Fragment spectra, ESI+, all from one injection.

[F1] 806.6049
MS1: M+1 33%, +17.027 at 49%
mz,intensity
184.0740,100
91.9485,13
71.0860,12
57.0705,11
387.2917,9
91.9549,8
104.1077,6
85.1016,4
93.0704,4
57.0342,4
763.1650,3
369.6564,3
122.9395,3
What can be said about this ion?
The ion is best explained as C47H85NO7P+. Elutes at 892 s. Energy setting: 27.5.
Annotated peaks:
57.0705: C4H9+
71.0860: C5H11+
85.1016: C6H13+
93.0704: C7H9+
104.1077: C5H14NO+
184.0740: C5H15NO4P+
387.2917: C25H39O3+

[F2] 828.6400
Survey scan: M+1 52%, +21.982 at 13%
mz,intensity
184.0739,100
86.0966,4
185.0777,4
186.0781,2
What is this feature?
Tentative composition C47H91NO8P+. Elutes at 889 s. Energy setting: 27.5.
Annotated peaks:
184.0739: C5H15NO4P+

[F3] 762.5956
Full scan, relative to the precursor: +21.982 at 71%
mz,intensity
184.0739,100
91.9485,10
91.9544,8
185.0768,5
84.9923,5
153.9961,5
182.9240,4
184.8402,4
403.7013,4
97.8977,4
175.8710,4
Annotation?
Lipid PC 34:0 (C42H84NO8P, [M+H]+); chains and positions are not fixed. Confidence 0.97. Elutes at 890 s. Energy setting: 27.5.
Annotated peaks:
84.9923: C3HO3+
184.0739: C5H15NO4P+

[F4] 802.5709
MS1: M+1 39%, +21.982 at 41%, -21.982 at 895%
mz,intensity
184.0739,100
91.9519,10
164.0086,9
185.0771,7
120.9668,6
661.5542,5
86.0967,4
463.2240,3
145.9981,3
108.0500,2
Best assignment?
The ion is C45H82NNaO7P+. Likely class: Glycerophospholipids. Another ion of the same compound would help confirm this. Confidence 0.94. Elutes at 889 s. Energy setting: 27.5.
Annotated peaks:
164.0086: C2H8NNaO4P+
661.5542: C43H74NaO3+

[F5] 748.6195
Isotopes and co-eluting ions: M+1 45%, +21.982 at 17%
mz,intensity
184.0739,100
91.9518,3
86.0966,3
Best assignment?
Lipid PC O-34:0 (C42H86NO7P, [M+H]+); chains and positions are not fixed. Confidence 1.00. Elutes at 885 s. Energy setting: 27.5.
Annotated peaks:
184.0739: C5H15NO4P+

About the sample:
Sample origin: Mus musculus
MS platform: Thermo Q Exactive Orbitrap
Treatment: dimethyl fumarate
Medium: control diet
Material: blood plasma
This injection: sample source: Plasma; diet: ctrl; chromatography: Reversed phase; Thermo Acclaim C30 (150 x 2.1mm,3um)
Study: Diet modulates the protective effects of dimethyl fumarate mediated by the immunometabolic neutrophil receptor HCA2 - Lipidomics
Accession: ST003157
